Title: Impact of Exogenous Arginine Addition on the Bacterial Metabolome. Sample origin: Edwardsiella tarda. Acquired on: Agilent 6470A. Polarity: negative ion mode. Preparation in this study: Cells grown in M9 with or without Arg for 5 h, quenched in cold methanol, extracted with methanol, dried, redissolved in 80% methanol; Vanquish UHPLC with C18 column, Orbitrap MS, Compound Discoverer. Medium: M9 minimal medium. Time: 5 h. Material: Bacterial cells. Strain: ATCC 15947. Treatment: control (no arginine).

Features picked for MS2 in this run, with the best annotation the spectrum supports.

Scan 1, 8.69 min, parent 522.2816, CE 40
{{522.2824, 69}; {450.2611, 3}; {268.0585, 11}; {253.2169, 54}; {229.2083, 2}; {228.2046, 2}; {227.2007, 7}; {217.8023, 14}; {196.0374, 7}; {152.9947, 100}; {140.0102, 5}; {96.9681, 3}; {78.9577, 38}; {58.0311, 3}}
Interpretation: [M-H]- of LPS 18:1, C24H46NO9P.
Fragment ions: 78.9577: O3P-; 140.0102: C2H7NO4P-; 152.9947: C3H6O5P-; 196.0374: C5H11NO5P-; 227.2007: C14H27O2-; 253.2169: C16H29O2-; 522.2824: C24H45NO9P- precursor

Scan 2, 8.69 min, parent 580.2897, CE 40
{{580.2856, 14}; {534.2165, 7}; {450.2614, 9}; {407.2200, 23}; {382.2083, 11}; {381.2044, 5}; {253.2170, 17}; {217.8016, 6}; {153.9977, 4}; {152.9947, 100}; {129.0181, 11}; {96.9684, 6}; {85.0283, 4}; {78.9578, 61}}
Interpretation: Ion C26H47NO11P-, likely [M-H]- of C26H48NO11P; structure open. Likely class: Glycerophospholipids.
Fragment ions: 78.9578: O3P-; 85.0283: C4H5O2-; 96.9684: H2O4P-; 129.0181: C5H5O4-; 152.9947: C3H6O5P-; 253.2170: C16H29O2-; 407.2200: C19H36O7P- (loss of C7H11NO4); 450.2614: C21H41NO7P- (loss of C5H6O4); 580.2856: C26H47NO11P- precursor

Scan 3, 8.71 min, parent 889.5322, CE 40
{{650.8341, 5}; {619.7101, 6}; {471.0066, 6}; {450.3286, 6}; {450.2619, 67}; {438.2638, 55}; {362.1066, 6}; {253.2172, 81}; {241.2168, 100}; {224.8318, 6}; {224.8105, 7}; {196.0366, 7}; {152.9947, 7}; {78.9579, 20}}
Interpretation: Not annotated.

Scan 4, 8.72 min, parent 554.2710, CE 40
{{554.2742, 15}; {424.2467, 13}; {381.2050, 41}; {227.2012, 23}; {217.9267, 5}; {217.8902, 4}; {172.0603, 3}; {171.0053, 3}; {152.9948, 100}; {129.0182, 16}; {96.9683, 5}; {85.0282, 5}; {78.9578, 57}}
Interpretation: Composition C24H45NO11P-; not identified further. Likely class: Glycerophospholipids.
Fragment ions: 78.9578: O3P-; 85.0282: C4H5O2-; 96.9683: H2O4P-; 129.0182: C5H5O4-; 152.9948: C3H6O5P-; 227.2012: C14H27O2-; 424.2467: C19H39NO7P- (loss of C5H6O4); 554.2742: C24H45NO11P- precursor

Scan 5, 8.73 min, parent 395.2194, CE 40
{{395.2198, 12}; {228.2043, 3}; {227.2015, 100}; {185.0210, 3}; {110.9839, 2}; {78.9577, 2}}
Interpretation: Ion C18H36O7P-, likely [M-H]- of C18H37O7P; structure open. Likely class: Glycerophospholipids.
Chance of each structure for C18H37O7P [M-H]-: CCCCCCCCCCCCCC(=O)OCC(O)COP(=O)(O)OC (in silico) 0.14; (2-methoxy-3-phosphonooxypropyl) tetradecanoate, CCCCCCCCCCCCCC(=O)OCC(COP(=O)(O)O)OC 0.05; CCCCCCCCCCCCCC(=O)OC(CO)COP(=O)(O)OC (in silico) 0.04; other 0.77
Fragment ions: 227.2015: C14H27O2- (loss of C4H9O5P); 395.2198: C18H36O7P- precursor

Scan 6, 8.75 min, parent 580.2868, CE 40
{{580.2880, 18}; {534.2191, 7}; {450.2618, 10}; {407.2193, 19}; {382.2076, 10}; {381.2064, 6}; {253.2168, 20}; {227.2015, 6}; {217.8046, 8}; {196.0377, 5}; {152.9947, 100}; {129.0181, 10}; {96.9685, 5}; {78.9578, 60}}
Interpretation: Ion C26H47NO11P-, likely [M-H]- of C26H48NO11P; structure open. Likely class: Glycerophospholipids.
Fragment ions: 78.9578: O3P-; 96.9685: H2O4P-; 129.0181: C5H5O4-; 152.9947: C3H6O5P-; 196.0377: C5H11NO5P-; 227.2015: C14H27O2-; 253.2168: C16H29O2-; 381.2064: C24H29O4- (loss of C2H18NO7P); 407.2193: C19H36O7P- (loss of C7H11NO4); 450.2618: C21H41NO7P- (loss of C5H6O4); 580.2880: C26H47NO11P- precursor

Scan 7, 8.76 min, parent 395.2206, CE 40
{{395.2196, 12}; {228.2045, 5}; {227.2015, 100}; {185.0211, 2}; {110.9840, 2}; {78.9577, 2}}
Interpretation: Ion C18H36O7P-, likely [M-H]- of C18H37O7P; structure open. Likely class: Glycerophospholipids.
Chance of each structure for C18H37O7P [M-H]-: CCCCCCCCCCCCCC(=O)OCC(O)COP(=O)(O)OC (in silico) 0.14; (2-methoxy-3-phosphonooxypropyl) tetradecanoate, CCCCCCCCCCCCCC(=O)OCC(COP(=O)(O)O)OC 0.05; CCCCCCCCCCCCCC(=O)OC(CO)COP(=O)(O)OC (in silico) 0.04; other 0.77
Fragment ions: 227.2015: C14H27O2- (loss of C4H9O5P); 395.2196: C18H36O7P- precursor

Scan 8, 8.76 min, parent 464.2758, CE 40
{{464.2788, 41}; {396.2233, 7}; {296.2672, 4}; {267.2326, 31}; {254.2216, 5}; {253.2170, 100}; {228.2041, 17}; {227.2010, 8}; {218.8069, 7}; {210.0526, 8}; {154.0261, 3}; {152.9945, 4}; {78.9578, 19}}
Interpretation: Level 3: LPE 17:1 | C22H44NO7P | [M-H]-.
Fragment ions: 78.9578: O3P-; 152.9945: C3H6O5P-; 210.0526: C6H13NO5P-; 227.2010: C14H27O2-; 253.2170: C16H29O2-; 267.2326: C17H31O2- (loss of C5H12NO5P); 464.2788: C22H43NO7P- precursor

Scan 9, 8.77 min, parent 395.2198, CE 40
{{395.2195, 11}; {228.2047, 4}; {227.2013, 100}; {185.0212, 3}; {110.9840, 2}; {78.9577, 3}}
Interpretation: Ion C18H36O7P-, likely [M-H]- of C18H37O7P; structure open. Likely class: Glycerophospholipids.
Chance of each structure for C18H37O7P [M-H]-: CCCCCCCCCCCCCC(=O)OCC(O)COP(=O)(O)OC (in silico) 0.14; (2-methoxy-3-phosphonooxypropyl) tetradecanoate, CCCCCCCCCCCCCC(=O)OCC(COP(=O)(O)O)OC 0.05; CCCCCCCCCCCCCC(=O)OC(CO)COP(=O)(O)OC (in silico) 0.04; other 0.77
Fragment ions: 227.2013: C14H27O2- (loss of C4H9O5P); 395.2195: C18H36O7P- precursor

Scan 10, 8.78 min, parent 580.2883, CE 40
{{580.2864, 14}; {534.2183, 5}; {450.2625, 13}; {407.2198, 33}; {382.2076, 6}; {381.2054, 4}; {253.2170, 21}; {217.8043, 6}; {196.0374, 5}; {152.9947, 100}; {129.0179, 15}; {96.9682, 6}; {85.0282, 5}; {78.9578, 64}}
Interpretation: Ion C26H47NO11P-, likely [M-H]- of C26H48NO11P; structure open. Likely class: Glycerophospholipids.
Fragment ions: 78.9578: O3P-; 85.0282: C4H5O2-; 96.9682: H2O4P-; 129.0179: C5H5O4-; 152.9947: C3H6O5P-; 196.0374: C5H11NO5P-; 253.2170: C16H29O2-; 381.2054: C24H29O4- (loss of C2H18NO7P); 407.2198: C19H36O7P- (loss of C7H11NO4); 450.2625: C21H41NO7P- (loss of C5H6O4); 580.2864: C26H47NO11P- precursor

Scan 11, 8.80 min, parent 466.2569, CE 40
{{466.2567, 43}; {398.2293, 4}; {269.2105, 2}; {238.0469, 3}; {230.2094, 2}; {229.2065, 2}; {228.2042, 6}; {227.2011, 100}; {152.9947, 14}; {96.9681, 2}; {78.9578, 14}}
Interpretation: Ion C21H41NO8P-, likely [M-H]- of C21H42NO8P; structure open. Likely class: Glycerophospholipids.
Fragment ions: 78.9578: O3P-; 152.9947: C3H6O5P-; 227.2011: C14H27O2-; 466.2567: C21H41NO8P- precursor

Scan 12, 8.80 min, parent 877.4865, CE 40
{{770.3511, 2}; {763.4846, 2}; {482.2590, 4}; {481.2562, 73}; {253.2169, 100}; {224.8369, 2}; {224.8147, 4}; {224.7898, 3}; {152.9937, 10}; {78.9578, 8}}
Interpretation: No confident match or formula.

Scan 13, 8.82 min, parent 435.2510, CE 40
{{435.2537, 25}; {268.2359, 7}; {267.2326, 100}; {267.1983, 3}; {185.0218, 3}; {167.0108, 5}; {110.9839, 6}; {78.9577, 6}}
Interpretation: [M-H]- of LPA 18:1, C21H41O7P.
Fragment ions: 78.9577: O3P-; 110.9839: CH4O4P-; 167.0108: C4H8O5P-; 267.2326: C17H31O2- (loss of C4H9O5P); 435.2537: C21H40O7P- precursor

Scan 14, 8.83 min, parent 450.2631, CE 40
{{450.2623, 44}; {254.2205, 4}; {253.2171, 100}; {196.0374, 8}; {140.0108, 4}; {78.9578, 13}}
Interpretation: lysophosphatidylethanolamine; LPE 16:1; C21H42NO7P; [M-H]-.
Fragment ions: 78.9578: O3P-; 196.0374: C5H11NO5P-; 253.2171: C16H29O2- (loss of C5H12NO5P); 450.2623: C21H41NO7P- precursor

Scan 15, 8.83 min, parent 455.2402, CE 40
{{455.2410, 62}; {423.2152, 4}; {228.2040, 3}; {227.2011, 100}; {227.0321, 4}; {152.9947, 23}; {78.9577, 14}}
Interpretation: Lipid: LPG 14:0 (C20H41O9P, [M-H]-).
Fragment ions: 78.9577: O3P-; 152.9947: C3H6O5P-; 227.2011: C14H27O2-; 423.2152: C19H36O8P- (loss of CH4O); 455.2410: C20H40O9P- precursor

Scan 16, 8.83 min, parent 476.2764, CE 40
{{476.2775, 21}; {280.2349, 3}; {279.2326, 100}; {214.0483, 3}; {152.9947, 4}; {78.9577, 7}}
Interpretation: Level 3: LPE 18:2 | C23H44NO7P | [M-H]-.
Fragment ions: 78.9577: O3P-; 152.9947: C3H6O5P-; 279.2326: C18H31O2- (loss of C5H12NO5P); 476.2775: C23H43NO7P- precursor

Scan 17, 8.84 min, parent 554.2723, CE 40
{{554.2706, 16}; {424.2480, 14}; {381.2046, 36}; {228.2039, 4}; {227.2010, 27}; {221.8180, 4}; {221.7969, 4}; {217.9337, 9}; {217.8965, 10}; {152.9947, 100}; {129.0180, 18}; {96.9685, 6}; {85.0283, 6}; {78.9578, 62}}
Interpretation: Composition C24H45NO11P-; not identified further. Likely class: Glycerophospholipids.
Fragment ions: 78.9578: O3P-; 85.0283: C4H5O2-; 96.9685: H2O4P-; 129.0180: C5H5O4-; 152.9947: C3H6O5P-; 217.9337: CHNO10P-; 227.2010: C14H27O2-; 381.2046: C17H34O7P- (loss of C7H11NO4); 554.2706: C24H45NO11P- precursor

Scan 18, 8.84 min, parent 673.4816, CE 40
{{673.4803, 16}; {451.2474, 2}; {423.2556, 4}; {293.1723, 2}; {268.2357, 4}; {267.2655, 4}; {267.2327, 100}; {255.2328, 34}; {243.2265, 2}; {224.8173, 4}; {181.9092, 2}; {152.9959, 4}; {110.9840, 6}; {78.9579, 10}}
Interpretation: Ion C37H70O8P-, likely [M-H]- of C37H71O8P; structure open. Likely class: Glycerophospholipids.
Chance of each structure for C37H71O8P [M-H]-: CCCCCCCC=CCCCCCCCC(=O)OC(COC(=O)CCCCCCCCCCCCCCC)COP(=O)(O)OC 0.16; other 0.84
Fragment ions: 78.9579: O3P-; 110.9840: CH4O4P-; 255.2328: C16H31O2-; 267.2327: C17H31O2-; 673.4803: C37H70O8P- precursor

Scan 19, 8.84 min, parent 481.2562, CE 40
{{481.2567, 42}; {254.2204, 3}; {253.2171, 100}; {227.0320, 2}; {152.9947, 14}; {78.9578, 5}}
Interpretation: [M-H]- of LPG 16:1, C22H43O9P (rule-based lipid annotation). The chain is known only by its carbons and double bonds.
Fragment ions: 78.9578: O3P-; 152.9947: C3H6O5P-; 253.2171: C16H29O2-; 481.2567: C22H42O9P- precursor

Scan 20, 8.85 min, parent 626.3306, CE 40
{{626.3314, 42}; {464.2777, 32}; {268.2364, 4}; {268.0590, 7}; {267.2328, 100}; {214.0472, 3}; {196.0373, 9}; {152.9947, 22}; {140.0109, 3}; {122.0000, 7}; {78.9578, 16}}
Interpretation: Ion C28H53NO12P-, likely [M-H]- of C28H54NO12P; structure open. Likely class: Glycerophospholipids.
Fragment ions: 78.9578: O3P-; 122.0000: C2H5NO3P-; 152.9947: C3H6O5P-; 196.0373: C5H11NO5P-; 267.2328: C17H31O2-; 464.2777: C22H43NO7P- (loss of C6H10O5); 626.3314: C28H53NO12P- precursor

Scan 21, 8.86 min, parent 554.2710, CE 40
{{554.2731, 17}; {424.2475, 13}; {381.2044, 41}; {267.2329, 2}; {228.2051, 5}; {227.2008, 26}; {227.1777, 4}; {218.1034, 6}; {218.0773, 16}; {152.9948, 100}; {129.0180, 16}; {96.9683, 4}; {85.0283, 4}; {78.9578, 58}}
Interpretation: Composition C24H45NO11P-; not identified further. Likely class: Glycerophospholipids.
Fragment ions: 78.9578: O3P-; 85.0283: C4H5O2-; 129.0180: C5H5O4-; 152.9948: C3H6O5P-; 218.0773: C5H17NO6P-; 218.1034: C9H16NO5-; 227.2008: C14H27O2-; 381.2044: C17H34O7P- (loss of C7H11NO4); 554.2731: C24H45NO11P- precursor

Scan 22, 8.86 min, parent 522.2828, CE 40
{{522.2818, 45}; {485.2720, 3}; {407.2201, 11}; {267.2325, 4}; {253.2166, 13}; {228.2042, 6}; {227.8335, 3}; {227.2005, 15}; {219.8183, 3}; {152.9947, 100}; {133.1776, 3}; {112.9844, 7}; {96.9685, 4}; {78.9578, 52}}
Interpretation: Composition C24H45NO9P-; not identified further. Likely class: Glycerophospholipids.
Fragment ions: 78.9578: O3P-; 152.9947: C3H6O5P-; 227.2005: C14H27O2-; 253.2166: C16H29O2-; 267.2325: C17H31O2-; 522.2818: C24H45NO9P- precursor

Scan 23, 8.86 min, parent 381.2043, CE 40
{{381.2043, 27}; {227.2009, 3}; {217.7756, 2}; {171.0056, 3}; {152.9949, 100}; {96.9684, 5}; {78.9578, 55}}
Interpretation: Composition C17H34O7P-; not identified further. Likely class: Glycerophospholipids.
Fragment ions: 78.9578: O3P-; 96.9684: H2O4P-; 152.9949: C3H6O5P-; 381.2043: C17H34O7P- precursor

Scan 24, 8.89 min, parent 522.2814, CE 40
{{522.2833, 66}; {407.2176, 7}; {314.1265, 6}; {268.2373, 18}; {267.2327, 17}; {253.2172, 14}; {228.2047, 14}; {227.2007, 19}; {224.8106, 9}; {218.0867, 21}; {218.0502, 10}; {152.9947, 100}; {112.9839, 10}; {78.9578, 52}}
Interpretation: Composition C24H45NO9P-; not identified further. Likely class: Glycerophospholipids.
Fragment ions: 78.9578: O3P-; 152.9947: C3H6O5P-; 227.2007: C14H27O2-; 253.2172: C16H29O2-; 267.2327: C17H31O2-; 407.2176: C19H36O7P- (loss of C5H9NO2); 522.2833: C24H45NO9P- precursor

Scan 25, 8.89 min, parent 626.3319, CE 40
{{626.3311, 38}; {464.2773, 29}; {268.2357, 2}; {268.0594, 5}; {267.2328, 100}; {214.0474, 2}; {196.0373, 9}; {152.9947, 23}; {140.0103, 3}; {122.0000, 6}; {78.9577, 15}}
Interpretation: Ion C28H53NO12P-, likely [M-H]- of C28H54NO12P; structure open. Likely class: Glycerophospholipids.
Fragment ions: 78.9577: O3P-; 122.0000: C2H5NO3P-; 152.9947: C3H6O5P-; 196.0373: C5H11NO5P-; 267.2328: C17H31O2-; 268.0594: C15H10NO4-; 464.2773: C22H43NO7P- (loss of C6H10O5); 626.3311: C28H53NO12P- precursor

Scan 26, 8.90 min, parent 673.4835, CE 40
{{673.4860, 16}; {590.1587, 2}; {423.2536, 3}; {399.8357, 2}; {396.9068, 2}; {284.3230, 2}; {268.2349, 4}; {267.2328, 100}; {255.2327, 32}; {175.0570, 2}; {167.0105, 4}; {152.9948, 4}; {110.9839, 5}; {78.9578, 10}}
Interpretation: Ion C37H70O8P-, likely [M-H]- of C37H71O8P; structure open. Likely class: Glycerophospholipids.
Chance of each structure for C37H71O8P [M-H]-: CCCCCCCC=CCCCCCCCC(=O)OC(COC(=O)CCCCCCCCCCCCCCC)COP(=O)(O)OC 0.16; other 0.84
Fragment ions: 78.9578: O3P-; 110.9839: CH4O4P-; 167.0105: C4H8O5P-; 255.2327: C16H31O2-; 267.2328: C17H31O2-

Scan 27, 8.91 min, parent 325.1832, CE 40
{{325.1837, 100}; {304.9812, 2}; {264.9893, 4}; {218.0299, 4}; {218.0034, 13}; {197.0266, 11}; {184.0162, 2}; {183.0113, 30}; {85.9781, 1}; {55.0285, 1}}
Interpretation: Ion C18H29O3S-, likely [M-H]- of C18H30O3S; structure open. Likely class: Benzene and substituted derivatives.
Chance of each structure for C18H30O3S [M-H]-: 4-dodecan-3-ylbenzenesulfonic acid, CCCCCCCCCC(CC)c1ccc(S(=O)(=O)O)cc1 0.11; 4-dodecan-4-ylbenzenesulfonic acid, CCCCCCCCC(CCC)c1ccc(S(=O)(=O)O)cc1 0.03; Dodecylbenzenesulfonic acid, CCCCCCCCCCCCc1ccc(S(=O)(=O)O)cc1 0.03; other 0.83
Fragment ions: 183.0113: C8H7O3S- (loss of C10H22); 197.0266: C9H9O3S- (loss of C9H20); 325.1837: C18H29O3S- precursor

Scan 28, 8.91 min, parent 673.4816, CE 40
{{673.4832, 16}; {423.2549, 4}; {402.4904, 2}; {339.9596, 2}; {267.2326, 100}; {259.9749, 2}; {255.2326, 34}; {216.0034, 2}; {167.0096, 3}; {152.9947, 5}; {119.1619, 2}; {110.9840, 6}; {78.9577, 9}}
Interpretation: Ion C37H70O8P-, likely [M-H]- of C37H71O8P; structure open. Likely class: Glycerophospholipids.
Chance of each structure for C37H71O8P [M-H]-: CCCCCCCC=CCCCCCCCC(=O)OC(COC(=O)CCCCCCCCCCCCCCC)COP(=O)(O)OC 0.16; other 0.84
Fragment ions: 78.9577: O3P-; 110.9840: CH4O4P-; 152.9947: C3H6O5P-; 255.2326: C16H31O2-; 267.2326: C17H31O2-; 673.4832: C37H70O8P- precursor

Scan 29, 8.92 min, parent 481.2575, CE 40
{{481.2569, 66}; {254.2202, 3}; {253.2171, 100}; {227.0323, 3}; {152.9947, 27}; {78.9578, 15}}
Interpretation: lysophosphatidylglycerol; LPG 16:1; C22H43O9P; [M-H]-.
Fragment ions: 78.9578: O3P-; 152.9947: C3H6O5P-; 253.2171: C16H29O2-; 481.2569: C22H42O9P- precursor

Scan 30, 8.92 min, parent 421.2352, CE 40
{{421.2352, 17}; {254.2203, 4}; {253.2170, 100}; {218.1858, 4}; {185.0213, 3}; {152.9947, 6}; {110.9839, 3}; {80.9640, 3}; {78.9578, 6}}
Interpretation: Ion C20H38O7P-, likely [M-H]- of C20H39O7P; structure open. Likely class: Glycerophospholipids.
Chance of each structure for C20H39O7P [M-H]-: CCCCCCC=CCCCCCCCC(=O)OCC(O)COP(=O)(O)OC (in silico) 0.17; CCCCCCC=CCCCCCCCC(=O)OC(CO)COP(=O)(O)OC (in silico) 0.04; other 0.79
Fragment ions: 78.9578: O3P-; 152.9947: C3H6O5P-; 253.2170: C16H29O2- (loss of C4H9O5P); 421.2352: C20H38O7P- precursor
